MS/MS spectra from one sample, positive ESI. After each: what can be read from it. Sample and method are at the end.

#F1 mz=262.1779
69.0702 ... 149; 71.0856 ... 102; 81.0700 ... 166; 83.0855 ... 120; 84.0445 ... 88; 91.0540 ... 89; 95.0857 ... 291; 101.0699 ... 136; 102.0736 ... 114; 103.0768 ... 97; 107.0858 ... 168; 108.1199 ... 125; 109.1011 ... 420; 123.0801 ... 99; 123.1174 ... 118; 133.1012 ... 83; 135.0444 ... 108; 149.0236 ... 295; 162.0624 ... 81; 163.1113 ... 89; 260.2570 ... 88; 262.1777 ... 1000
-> Composition C14H25NNaO2+; not identified further. Another ion of the same compound would help confirm this. It comes off at 9.2 min. Energy setting: 40.
Peak assignments: 262.1777 C14H25NNaO2+ (precursor) | 163.1113 C11H15O+ loss of C3H10NNaO | 133.1012 C10H13+ loss of C4H12NNaO2 | 123.1174 C9H15+ loss of C5H10NNaO2 | 123.0801 C8H11O+ loss of C6H14NNaO | 109.1011 C8H13+ loss of C6H12NNaO2 | 107.0858 C8H11+ loss of C6H14NNaO2 | 95.0857 C7H11+ loss of C7H14NNaO2 | 91.0540 C7H7+ loss of C7H18NNaO2 | 84.0445 C4H6NO+ loss of C10H19NaO | 83.0855 C6H11+ loss of C8H14NNaO2 | 81.0700 C6H9+ loss of C8H16NNaO2 | 71.0856 C5H11+ loss of C9H14NNaO2 | 69.0702 C5H9+ loss of C9H16NNaO2

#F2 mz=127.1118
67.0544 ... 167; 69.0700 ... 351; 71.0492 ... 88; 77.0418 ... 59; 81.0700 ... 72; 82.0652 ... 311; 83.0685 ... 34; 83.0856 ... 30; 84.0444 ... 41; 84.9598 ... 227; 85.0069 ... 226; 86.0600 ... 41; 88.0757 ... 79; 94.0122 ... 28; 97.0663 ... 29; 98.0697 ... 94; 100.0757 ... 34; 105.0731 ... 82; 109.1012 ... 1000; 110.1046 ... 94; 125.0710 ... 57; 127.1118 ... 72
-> Ion C8H15O+, likely [M+H]+ of C8H14O; structure open. It comes off at 9.2 min. Energy setting: 40.
Peak assignments: 127.1118 C8H15O+ (precursor) | 109.1012 C8H13+ loss of H2O | 81.0700 C6H9+ loss of C2H6O | 71.0492 C4H7O+ loss of C4H8 | 69.0700 C5H9+ loss of C3H6O | 67.0544 C5H7+ loss of C3H8O

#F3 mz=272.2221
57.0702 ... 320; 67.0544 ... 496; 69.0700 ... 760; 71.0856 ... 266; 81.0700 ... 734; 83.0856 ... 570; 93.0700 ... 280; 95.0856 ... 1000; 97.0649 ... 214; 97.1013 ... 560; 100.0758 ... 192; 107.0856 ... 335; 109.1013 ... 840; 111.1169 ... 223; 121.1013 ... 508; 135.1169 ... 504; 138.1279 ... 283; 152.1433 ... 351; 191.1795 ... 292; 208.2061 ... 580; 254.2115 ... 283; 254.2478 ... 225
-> Composition C15H30NO3+; not identified further. It comes off at 9.3 min. Energy setting: 40.
Peak assignments: 254.2115 C15H28NO2+ loss of H2O | 208.2061 C14H26N+ loss of CH2O2 + H2O | 191.1795 C14H23+ loss of CH7NO3 | 152.1433 C10H18N+ loss of C5H12O3 | 138.1279 C9H16N+ loss of C6H14O3 | 135.1169 C10H15+ loss of C5H15NO3 | 121.1013 C9H13+ loss of C6H17NO3 | 111.1169 C8H15+ loss of C7H15NO3 | 109.1013 C8H13+ loss of C7H17NO3 | 107.0856 C8H11+ loss of C7H19NO3 | 100.0758 C5H10NO+ loss of C10H20O2 | 97.1013 C7H13+ loss of C8H17NO3 | 97.0649 C6H9O+ loss of C9H21NO2 | 95.0856 C7H11+ loss of C8H19NO3 | 93.0700 C7H9+ loss of C8H21NO3 | 83.0856 C6H11+ loss of C9H19NO3 | 81.0700 C6H9+ loss of C9H21NO3 | 71.0856 C5H11+ | 69.0700 C5H9+ | 67.0544 C5H7+ | 57.0702 C4H9+

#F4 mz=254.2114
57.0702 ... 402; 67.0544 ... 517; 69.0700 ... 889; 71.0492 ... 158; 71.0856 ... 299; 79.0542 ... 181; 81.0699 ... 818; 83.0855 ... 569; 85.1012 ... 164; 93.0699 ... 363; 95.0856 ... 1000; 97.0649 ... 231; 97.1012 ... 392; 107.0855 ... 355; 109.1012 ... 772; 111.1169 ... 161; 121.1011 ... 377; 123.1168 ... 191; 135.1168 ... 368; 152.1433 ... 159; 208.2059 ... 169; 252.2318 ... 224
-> Composition C15H28NO2+; not identified further. May be an in-source fragment of F3. It comes off at 9.3 min. Energy setting: 40.
Peak assignments: 208.2059 C14H26N+ loss of CH2O2 | 152.1433 C10H18N+ loss of C5H10O2 | 135.1168 C10H15+ loss of C5H13NO2 | 123.1168 C9H15+ loss of C6H13NO2 | 121.1011 C9H13+ loss of C6H15NO2 | 111.1169 C8H15+ loss of C7H13NO2 | 109.1012 C8H13+ loss of C7H15NO2 | 107.0855 C8H11+ loss of C7H17NO2 | 97.1012 C7H13+ loss of C8H15NO2 | 97.0649 C6H9O+ loss of C9H19NO | 95.0856 C7H11+ loss of C8H17NO2 | 93.0699 C7H9+ loss of C8H19NO2 | 85.1012 C6H13+ loss of C9H15NO2 | 83.0855 C6H11+ loss of C9H17NO2 | 81.0699 C6H9+ loss of C9H19NO2 | 79.0542 C6H7+ loss of C9H21NO2 | 71.0856 C5H11+ loss of C10H17NO2 | 71.0492 C4H7O+ loss of C11H21NO | 69.0700 C5H9+ loss of C10H19NO2 | 67.0544 C5H7+ loss of C10H21NO2 | 57.0702 C4H9+ loss of C11H19NO2

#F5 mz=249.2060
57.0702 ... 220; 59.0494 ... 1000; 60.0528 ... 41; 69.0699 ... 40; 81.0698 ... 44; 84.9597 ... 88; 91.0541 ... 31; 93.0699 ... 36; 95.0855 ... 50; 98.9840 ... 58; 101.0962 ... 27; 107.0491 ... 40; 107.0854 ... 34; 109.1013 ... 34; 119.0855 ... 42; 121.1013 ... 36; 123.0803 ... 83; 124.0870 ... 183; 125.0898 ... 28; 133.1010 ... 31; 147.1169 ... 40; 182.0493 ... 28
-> Ion C13H29O4+, likely [M+H]+ of C13H28O4; structure open. Likely class: Organooxygen compounds. It comes off at 9.3 min. Energy setting: 40.
Peak assignments: 147.1169 C11H15+ loss of C2H14O4 | 123.0803 C8H11O+ loss of C5H18O3 | 119.0855 C9H11+ loss of C4H18O4 | 95.0855 C7H11+ loss of C6H18O4 | 81.0698 C6H9+ loss of C7H20O4 | 59.0494 C3H7O+ loss of C10H22O3 | 57.0702 C4H9+ loss of C9H20O4

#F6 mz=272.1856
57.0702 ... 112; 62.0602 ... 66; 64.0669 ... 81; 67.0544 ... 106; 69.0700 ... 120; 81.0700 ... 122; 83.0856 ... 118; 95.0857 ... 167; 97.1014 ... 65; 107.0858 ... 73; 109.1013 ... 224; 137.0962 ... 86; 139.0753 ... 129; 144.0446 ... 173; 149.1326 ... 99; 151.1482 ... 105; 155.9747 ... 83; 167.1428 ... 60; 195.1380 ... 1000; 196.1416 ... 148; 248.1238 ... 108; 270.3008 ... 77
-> Ion C14H26NO4+, likely [M+NH4]+ of C14H22O4; structure open. It comes off at 9.4 min. Energy setting: 40.
Peak assignments: 195.1380 C12H19O2+ loss of C2H7NO2 | 167.1428 C11H19O+ loss of C3H7NO3 | 151.1482 C11H19+ loss of C3H7NO4 | 149.1326 C11H17+ loss of C3H9NO4 | 139.0753 C8H11O2+ loss of C6H15NO2 | 137.0962 C9H13O+ loss of C5H13NO3 | 109.1013 C8H13+ loss of C6H13NO4 | 107.0858 C8H11+ loss of C6H15NO4 | 97.1014 C7H13+ loss of C7H13NO4 | 95.0857 C7H11+ loss of C7H15NO4 | 83.0856 C6H11+ loss of C8H15NO4 | 81.0700 C6H9+ loss of C8H17NO4 | 69.0700 C5H9+ | 67.0544 C5H7+ | 57.0702 C4H9+

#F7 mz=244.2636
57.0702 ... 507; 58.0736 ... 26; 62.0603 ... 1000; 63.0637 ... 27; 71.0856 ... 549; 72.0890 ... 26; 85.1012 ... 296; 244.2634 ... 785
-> Ion C15H34NO+, likely [M+H]+ of C15H33NO; structure open. It comes off at 9.4 min. Energy setting: 40.
Structure candidates for C15H33NO [M+H]+, most likely first: 16% 2-(tridecan-2-ylamino)ethanol, CCCCCCCCCCCC(C)NCCO | 84% other
Peak assignments: 244.2634 C15H34NO+ (precursor) | 85.1012 C6H13+ loss of C9H21NO | 71.0856 C5H11+ loss of C10H23NO | 62.0603 C2H8NO+ loss of C13H26 | 57.0702 C4H9+ loss of C11H25NO

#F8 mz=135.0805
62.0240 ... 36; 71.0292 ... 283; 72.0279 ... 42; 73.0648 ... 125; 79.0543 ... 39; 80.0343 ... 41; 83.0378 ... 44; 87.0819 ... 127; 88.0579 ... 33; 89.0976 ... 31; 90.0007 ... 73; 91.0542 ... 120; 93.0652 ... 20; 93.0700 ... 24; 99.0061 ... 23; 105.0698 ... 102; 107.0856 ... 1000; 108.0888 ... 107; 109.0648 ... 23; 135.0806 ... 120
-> Ion C9H11O+, likely [M+H]+ of C9H10O; structure open. Likely class: Benzene and substituted derivatives. It comes off at 9.4 min. Energy setting: 40.
Structure candidates for C9H10O [M+H]+, most likely first: 6% 2,4-Dimethylbenzaldehyde, Cc1ccc(C=O)c(C)c1 | 6% 3,4-Dimethylbenzaldehyde, Cc1ccc(C=O)cc1C | 5% 3,5-Dimethylbenzaldehyde, Cc1cc(C)cc(C=O)c1 | 4% 2,3-Dimethylbenzaldehyde, Cc1cccc(C=O)c1C | 79% other
Peak assignments: 135.0806 C9H11O+ (precursor) | 107.0856 C8H11+ loss of CO | 105.0698 C8H9+ loss of CH2O | 91.0542 C7H7+ loss of C2H4O

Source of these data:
Species: Caenorhabditis elegans
Run details: method: positive mode; extract: Unfractionated; treatment: heat shock
Title: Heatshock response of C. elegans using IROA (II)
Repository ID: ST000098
